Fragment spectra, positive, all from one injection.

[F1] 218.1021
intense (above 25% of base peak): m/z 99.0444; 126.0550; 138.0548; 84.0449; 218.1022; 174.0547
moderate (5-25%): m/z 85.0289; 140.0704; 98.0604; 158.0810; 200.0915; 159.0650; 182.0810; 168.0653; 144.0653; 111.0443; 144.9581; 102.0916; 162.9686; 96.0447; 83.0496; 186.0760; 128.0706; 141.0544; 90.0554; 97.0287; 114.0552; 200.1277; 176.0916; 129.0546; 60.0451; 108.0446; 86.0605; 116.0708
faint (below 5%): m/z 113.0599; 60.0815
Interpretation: The ion is C9H16NO5+. Possibly formed in the source. Observed at 1.1 min.
Assigned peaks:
60.0451: C2H6NO+
60.0815: C3H10N+
83.0496: C5H7O+
84.0449: C4H6NO+
85.0289: C4H5O2+
86.0605: C4H8NO+
90.0554: C3H8NO2+
96.0447: C5H6NO+
97.0287: C5H5O2+
98.0604: C5H8NO+
99.0444: C5H7O2+
102.0916: C5H12NO+
108.0446: C6H6NO+
111.0443: C6H7O2+
113.0599: C6H9O2+
114.0552: C5H8NO2+
116.0708: C5H10NO2+
126.0550: C6H8NO2+
128.0706: C6H10NO2+
129.0546: C6H9O3+
138.0548: C7H8NO2+
140.0704: C7H10NO2+
141.0544: C7H9O3+
144.0653: C6H10NO3+
158.0810: C7H12NO3+
159.0650: C7H11O4+
168.0653: C8H10NO3+
176.0916: C7H14NO4+
182.0810: C9H12NO3+
186.0760: C8H12NO4+
200.0915: C9H14NO4+
218.1022: C9H16NO5+ (precursor)

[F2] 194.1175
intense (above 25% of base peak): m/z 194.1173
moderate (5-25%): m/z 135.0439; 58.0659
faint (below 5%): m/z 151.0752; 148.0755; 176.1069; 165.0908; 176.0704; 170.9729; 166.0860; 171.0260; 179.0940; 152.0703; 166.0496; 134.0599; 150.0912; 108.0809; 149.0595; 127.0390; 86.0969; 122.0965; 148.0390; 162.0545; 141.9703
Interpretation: The ion is C11H16NO2+. Observed at 1.1 min.
Assigned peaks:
58.0659: C3H8N+
134.0599: C8H8NO+
135.0439: C8H7O2+
148.0755: C9H10NO+
150.0912: C9H12NO+
151.0752: C9H11O2+
152.0703: C8H10NO2+
165.0908: C10H13O2+
166.0860: C9H12NO2+
176.1069: C11H14NO+
194.1173: C11H16NO2+ (precursor)

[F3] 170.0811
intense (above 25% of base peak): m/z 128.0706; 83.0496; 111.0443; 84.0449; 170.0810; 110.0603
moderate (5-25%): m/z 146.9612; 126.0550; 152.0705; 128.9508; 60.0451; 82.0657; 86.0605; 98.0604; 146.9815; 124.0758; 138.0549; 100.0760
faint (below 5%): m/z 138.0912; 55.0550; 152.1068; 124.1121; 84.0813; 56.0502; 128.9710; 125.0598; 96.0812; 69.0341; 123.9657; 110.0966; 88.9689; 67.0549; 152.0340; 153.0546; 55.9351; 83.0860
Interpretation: The ion is C8H12NO3+. Possibly formed in the source. Observed at 1.1 min.
Assigned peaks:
55.0550: C4H7+
60.0451: C2H6NO+
82.0657: C5H8N+
83.0496: C5H7O+
84.0449: C4H6NO+
86.0605: C4H8NO+
98.0604: C5H8NO+
100.0760: C5H10NO+
110.0603: C6H8NO+
111.0443: C6H7O2+
124.0758: C7H10NO+
126.0550: C6H8NO2+
128.0706: C6H10NO2+
138.0549: C7H8NO2+
152.0705: C8H10NO2+
170.0810: C8H12NO3+ (precursor)

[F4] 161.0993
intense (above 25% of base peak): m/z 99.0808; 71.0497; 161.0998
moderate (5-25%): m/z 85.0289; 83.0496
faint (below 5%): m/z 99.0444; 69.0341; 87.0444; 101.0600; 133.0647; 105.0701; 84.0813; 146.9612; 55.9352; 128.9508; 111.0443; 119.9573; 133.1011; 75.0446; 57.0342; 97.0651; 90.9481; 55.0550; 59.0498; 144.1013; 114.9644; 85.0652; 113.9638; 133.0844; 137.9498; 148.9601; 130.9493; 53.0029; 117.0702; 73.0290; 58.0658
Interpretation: The ion is C8H17OS+. Observed at 1.1 min.
Assigned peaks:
69.0341: C4H5O+
71.0497: C4H7O+
83.0496: C5H7O+
99.0808: C6H11O+
161.0998: C8H17OS+ (precursor)
Chance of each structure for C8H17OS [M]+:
CCCC(=O)CC[S+](C)C (in silico), p=6%
CC(=O)CCCC[S+](C)C (in silico), p=4%
CC(C)C(=O)CC[S+](C)C (in silico), p=3%
something else, p=87%

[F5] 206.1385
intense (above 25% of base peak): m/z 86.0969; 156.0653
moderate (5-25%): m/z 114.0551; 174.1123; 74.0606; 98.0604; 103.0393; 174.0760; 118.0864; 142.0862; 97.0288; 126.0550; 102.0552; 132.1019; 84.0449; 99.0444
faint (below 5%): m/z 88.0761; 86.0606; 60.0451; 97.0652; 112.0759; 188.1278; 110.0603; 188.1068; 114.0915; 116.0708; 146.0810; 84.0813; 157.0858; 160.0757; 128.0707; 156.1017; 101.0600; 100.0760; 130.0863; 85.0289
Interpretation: Ion C9H20NO4+, likely [M+H]+ of C9H19NO4; structure open. Observed at 1.1 min.
Assigned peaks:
60.0451: C2H6NO+
74.0606: C3H8NO+
84.0449: C4H6NO+
86.0606: C4H8NO+
86.0969: C5H12N+
88.0761: C4H10NO+
97.0288: C5H5O2+
97.0652: C6H9O+
98.0604: C5H8NO+
99.0444: C5H7O2+
102.0552: C4H8NO2+
103.0393: C4H7O3+
112.0759: C6H10NO+
118.0864: C5H12NO2+
126.0550: C6H8NO2+
132.1019: C6H14NO2+
142.0862: C7H12NO2+
174.1123: C8H16NO3+
Chance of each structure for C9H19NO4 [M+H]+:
CC(C)CC(NC(C)C(O)O)C(=O)O, p=18%
CCC(C)C(NC(C)C(O)O)C(=O)O, p=4%
something else, p=78%

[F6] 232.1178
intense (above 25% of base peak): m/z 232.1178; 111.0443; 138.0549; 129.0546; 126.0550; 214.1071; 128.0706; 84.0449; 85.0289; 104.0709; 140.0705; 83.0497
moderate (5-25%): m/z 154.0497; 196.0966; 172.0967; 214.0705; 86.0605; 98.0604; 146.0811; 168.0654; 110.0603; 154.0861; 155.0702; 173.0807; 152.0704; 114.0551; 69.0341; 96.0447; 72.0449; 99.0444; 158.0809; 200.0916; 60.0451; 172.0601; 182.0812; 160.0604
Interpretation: The ion is C10H18NO5+. Observed at 1.1 min.
Assigned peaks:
60.0451: C2H6NO+
69.0341: C4H5O+
72.0449: C3H6NO+
83.0497: C5H7O+
84.0449: C4H6NO+
85.0289: C4H5O2+
86.0605: C4H8NO+
96.0447: C5H6NO+
98.0604: C5H8NO+
99.0444: C5H7O2+
104.0709: C4H10NO2+
110.0603: C6H8NO+
111.0443: C6H7O2+
114.0551: C5H8NO2+
126.0550: C6H8NO2+
128.0706: C6H10NO2+
129.0546: C6H9O3+
138.0549: C7H8NO2+
140.0705: C7H10NO2+
146.0811: C6H12NO3+
152.0704: C8H10NO2+
154.0497: C7H8NO3+
154.0861: C8H12NO2+
155.0702: C8H11O3+
158.0809: C7H12NO3+
160.0604: C6H10NO4+
168.0654: C8H10NO3+
172.0601: C7H10NO4+
172.0967: C8H14NO3+
173.0807: C8H13O4+
182.0812: C9H12NO3+
196.0966: C10H14NO3+
200.0916: C9H14NO4+
214.1071: C10H16NO4+
232.1178: C10H18NO5+ (precursor)

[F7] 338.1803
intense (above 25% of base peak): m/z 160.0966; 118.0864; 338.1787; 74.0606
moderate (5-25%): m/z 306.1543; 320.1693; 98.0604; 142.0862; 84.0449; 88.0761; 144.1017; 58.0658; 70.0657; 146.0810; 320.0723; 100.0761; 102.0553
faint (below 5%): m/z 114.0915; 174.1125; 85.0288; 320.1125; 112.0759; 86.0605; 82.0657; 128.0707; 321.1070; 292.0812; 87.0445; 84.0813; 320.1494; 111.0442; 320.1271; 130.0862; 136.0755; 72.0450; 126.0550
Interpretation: Ion C14H28NO8+, likely [M+H]+ of C14H27NO8; structure open. Class: Organooxygen compounds. Observed at 1.2 min.
Assigned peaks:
58.0658: C3H8N+
70.0657: C4H8N+
74.0606: C3H8NO+
82.0657: C5H8N+
84.0449: C4H6NO+
85.0288: C4H5O2+
86.0605: C4H8NO+
88.0761: C4H10NO+
98.0604: C5H8NO+
100.0761: C5H10NO+
102.0553: C4H8NO2+
112.0759: C6H10NO+
114.0915: C6H12NO+
118.0864: C5H12NO2+
128.0707: C6H10NO2+
142.0862: C7H12NO2+
144.1017: C7H14NO2+
146.0810: C6H12NO3+
160.0966: C7H14NO3+
174.1125: C8H16NO3+
338.1787: C14H28NO8+ (precursor)

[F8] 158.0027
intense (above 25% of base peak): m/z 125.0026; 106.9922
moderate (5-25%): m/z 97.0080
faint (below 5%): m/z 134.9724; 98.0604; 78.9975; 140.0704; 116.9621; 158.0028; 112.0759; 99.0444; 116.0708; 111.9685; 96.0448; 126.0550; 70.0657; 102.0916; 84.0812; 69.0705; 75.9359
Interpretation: No confident match or formula. Observed at 1.2 min.

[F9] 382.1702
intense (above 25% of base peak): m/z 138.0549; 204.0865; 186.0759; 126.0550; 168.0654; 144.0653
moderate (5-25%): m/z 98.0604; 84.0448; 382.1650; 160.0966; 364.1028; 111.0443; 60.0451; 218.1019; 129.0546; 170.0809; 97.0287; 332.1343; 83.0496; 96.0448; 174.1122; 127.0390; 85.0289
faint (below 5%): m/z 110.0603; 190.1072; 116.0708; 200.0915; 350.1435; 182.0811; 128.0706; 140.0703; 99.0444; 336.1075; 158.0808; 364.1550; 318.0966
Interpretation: Ion C15H28NO10+, likely [M+H]+ of C15H27NO10; structure open. Class: Organooxygen compounds. Observed at 1.2 min.
Assigned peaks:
60.0451: C2H6NO+
83.0496: C5H7O+
84.0448: C4H6NO+
85.0289: C4H5O2+
96.0448: C5H6NO+
97.0287: C5H5O2+
98.0604: C5H8NO+
110.0603: C6H8NO+
111.0443: C6H7O2+
116.0708: C5H10NO2+
126.0550: C6H8NO2+
127.0390: C6H7O3+
129.0546: C6H9O3+
138.0549: C7H8NO2+
144.0653: C6H10NO3+
160.0966: C7H14NO3+
168.0654: C8H10NO3+
170.0809: C8H12NO3+
174.1122: C8H16NO3+
186.0759: C8H12NO4+
190.1072: C8H16NO4+
200.0915: C9H14NO4+
204.0865: C8H14NO5+
218.1019: C9H16NO5+
332.1343: C14H22NO8+

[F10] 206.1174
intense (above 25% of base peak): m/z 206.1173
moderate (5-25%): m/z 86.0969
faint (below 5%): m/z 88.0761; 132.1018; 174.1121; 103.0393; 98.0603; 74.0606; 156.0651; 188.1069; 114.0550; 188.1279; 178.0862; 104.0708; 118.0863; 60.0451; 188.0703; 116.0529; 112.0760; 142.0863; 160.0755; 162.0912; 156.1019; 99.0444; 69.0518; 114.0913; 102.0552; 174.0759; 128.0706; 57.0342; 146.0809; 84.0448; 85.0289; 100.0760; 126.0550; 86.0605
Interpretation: Ion formula probably C12H16NO2+. Observed at 1.2 min.
Assigned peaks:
60.0451: C2H6NO+
74.0606: C3H8NO+
86.0969: C5H12N+
88.0761: C4H10NO+
98.0603: C5H8NO+
99.0444: C5H7O2+
102.0552: C4H8NO2+
104.0708: C4H10NO2+
112.0760: C6H10NO+
114.0550: C5H8NO2+
114.0913: C6H12NO+
118.0863: C5H12NO2+
142.0863: C7H12NO2+
156.1019: C8H14NO2+
160.0755: C10H10NO+
162.0912: C10H12NO+
178.0862: C10H12NO2+
188.1069: C12H14NO+
206.1173: C12H16NO2+ (precursor)

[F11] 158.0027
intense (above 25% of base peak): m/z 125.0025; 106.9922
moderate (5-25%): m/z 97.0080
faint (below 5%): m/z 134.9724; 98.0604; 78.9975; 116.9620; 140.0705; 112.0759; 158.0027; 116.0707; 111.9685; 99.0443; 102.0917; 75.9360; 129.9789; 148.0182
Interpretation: Unassigned. Observed at 1.3 min.

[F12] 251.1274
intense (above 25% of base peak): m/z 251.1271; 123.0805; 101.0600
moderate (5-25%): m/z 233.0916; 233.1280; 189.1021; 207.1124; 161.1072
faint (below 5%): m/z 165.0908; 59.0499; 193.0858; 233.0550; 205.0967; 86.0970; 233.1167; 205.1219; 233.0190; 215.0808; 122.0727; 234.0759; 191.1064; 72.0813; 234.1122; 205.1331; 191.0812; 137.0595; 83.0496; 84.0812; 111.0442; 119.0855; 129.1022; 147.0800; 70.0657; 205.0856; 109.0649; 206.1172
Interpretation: Ion C14H19O4+, likely [M+H]+ of C14H18O4; structure open. Observed at 1.3 min.
Assigned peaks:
59.0499: C3H7O+
83.0496: C5H7O+
101.0600: C5H9O2+
111.0442: C6H7O2+
119.0855: C9H11+
123.0805: C8H11O+
137.0595: C8H9O2+
165.0908: C10H13O2+
191.1064: C12H15O2+
193.0858: C11H13O3+
205.1219: C13H17O2+
251.1271: C14H19O4+ (precursor)

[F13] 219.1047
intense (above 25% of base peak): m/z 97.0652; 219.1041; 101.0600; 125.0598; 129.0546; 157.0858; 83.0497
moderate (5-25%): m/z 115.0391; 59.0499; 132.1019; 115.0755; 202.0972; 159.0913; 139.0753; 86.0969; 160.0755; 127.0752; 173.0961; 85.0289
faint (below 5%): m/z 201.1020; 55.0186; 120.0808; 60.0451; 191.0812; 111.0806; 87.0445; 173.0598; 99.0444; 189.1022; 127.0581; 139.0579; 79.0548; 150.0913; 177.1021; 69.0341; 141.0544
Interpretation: No annotation. Observed at 1.3 min.

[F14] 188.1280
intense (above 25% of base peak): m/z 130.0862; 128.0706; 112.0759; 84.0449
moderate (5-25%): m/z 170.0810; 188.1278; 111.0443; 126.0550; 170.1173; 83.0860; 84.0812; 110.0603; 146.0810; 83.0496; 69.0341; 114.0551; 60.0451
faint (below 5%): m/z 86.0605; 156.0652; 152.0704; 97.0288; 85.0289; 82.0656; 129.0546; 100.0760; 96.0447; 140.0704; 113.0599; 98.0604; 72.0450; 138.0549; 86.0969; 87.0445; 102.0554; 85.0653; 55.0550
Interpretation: The ion is C9H18NO3+. Observed at 1.4 min.
Assigned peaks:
60.0451: C2H6NO+
69.0341: C4H5O+
83.0496: C5H7O+
83.0860: C6H11+
84.0449: C4H6NO+
84.0812: C5H10N+
86.0605: C4H8NO+
110.0603: C6H8NO+
111.0443: C6H7O2+
112.0759: C6H10NO+
114.0551: C5H8NO2+
126.0550: C6H8NO2+
128.0706: C6H10NO2+
130.0862: C6H12NO2+
146.0810: C6H12NO3+
170.1173: C9H16NO2+
188.1278: C9H18NO3+ (precursor)

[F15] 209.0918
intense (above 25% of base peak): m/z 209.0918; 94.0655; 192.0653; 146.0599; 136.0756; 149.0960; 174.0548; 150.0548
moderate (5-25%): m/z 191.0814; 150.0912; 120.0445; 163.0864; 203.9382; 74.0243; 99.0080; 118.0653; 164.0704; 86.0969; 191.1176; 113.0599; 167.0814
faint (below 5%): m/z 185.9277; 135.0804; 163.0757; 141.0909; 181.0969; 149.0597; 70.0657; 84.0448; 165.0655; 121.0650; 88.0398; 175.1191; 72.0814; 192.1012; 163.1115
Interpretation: Level 3: C10H12N2O3 | [M+H]+ | Kynurenine or isomer | Nc1ccccc1C(=O)CC(N)C(=O)O. Class: Organic oxygen compounds / Organooxygen compounds. Observed at 1.4 min.
Assigned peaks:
74.0243: C2H4NO2+
88.0398: C3H6NO2+
94.0655: C6H8N+
99.0080: C4H3O3+
118.0653: C8H8N+
120.0445: C7H6NO+
136.0756: C8H10NO+
146.0599: C9H8NO+
150.0548: C8H8NO2+
163.0864: C9H11N2O+
164.0704: C9H10NO2+
174.0548: C10H8NO2+
192.0653: C10H10NO3+
209.0918: C10H13N2O3+ (precursor)

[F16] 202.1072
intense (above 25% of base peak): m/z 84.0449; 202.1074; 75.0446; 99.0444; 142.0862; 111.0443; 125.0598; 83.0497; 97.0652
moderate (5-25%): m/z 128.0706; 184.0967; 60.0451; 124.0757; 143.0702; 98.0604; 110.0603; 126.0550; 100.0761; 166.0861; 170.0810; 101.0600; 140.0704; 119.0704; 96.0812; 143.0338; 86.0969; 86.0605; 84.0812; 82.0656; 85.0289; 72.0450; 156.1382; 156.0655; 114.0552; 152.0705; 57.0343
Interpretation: No confident match or formula. Observed at 1.4 min.

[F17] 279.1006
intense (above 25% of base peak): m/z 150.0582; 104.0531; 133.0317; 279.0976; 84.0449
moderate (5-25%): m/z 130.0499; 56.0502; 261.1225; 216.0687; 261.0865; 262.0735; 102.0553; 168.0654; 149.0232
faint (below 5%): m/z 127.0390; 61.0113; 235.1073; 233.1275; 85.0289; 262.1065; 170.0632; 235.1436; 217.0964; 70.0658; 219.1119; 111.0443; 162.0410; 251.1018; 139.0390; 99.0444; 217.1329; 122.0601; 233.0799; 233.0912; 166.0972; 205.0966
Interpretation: Neutral formula C10H18N2O5S ([M+H]+); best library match gamma-Glutamylmethionine, SMILES O=C(O)C(N)CCC(=O)NC(CCSC)C(=O)O. No standard was run, so an isomer is possible. Class: Organic acids and derivatives > Carboxylic acids and derivatives. Observed at 1.4 min.
Assigned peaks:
56.0502: C3H6N+
61.0113: C2H5S+
84.0449: C4H6NO+
85.0289: C4H5O2+
102.0553: C4H8NO2+ from *CCC(N)C(=O)O
104.0531: C4H10NS+
122.0601: C7H8NO+
130.0499: C5H8NO3+ from *C(=O)CCC(N)C(=O)O
133.0317: C5H9O2S+ from *C(CCSC)C(=O)O
150.0582: C5H12NO2S+ from *NC(CCSC)C(=O)O
168.0654: C8H10NO3+
170.0632: C8H12NOS+
216.0687: C9H14NO3S+

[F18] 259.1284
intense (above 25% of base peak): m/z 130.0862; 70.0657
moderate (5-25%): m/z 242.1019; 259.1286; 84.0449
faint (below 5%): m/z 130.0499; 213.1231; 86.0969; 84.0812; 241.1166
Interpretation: Ion C11H19N2O5+, likely [M+H]+ of C11H18N2O5; structure open. Class: Carboxylic acids and derivatives. Observed at 1.4 min.
Assigned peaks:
70.0657: C4H8N+
84.0449: C4H6NO+
130.0499: C5H8NO3+
130.0862: C6H12NO2+
242.1019: C11H16NO5+
259.1286: C11H19N2O5+ (precursor)
Chance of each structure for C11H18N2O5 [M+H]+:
COC(=O)C1CCCN1C(=O)CCC(N)C(=O)O (in silico), p=14%
something else, p=86%

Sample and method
Source given for the study: environmental samples
Acquired on: QExactive+
Study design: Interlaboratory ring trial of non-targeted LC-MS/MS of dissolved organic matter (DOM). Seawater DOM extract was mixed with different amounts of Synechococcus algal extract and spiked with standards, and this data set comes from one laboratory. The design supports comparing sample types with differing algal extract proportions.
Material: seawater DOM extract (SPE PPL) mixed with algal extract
Treatment: DOM plus high algal extract (45 ug)
Dataset: DOM LCMS Interlab Ring Trial - Lab 9
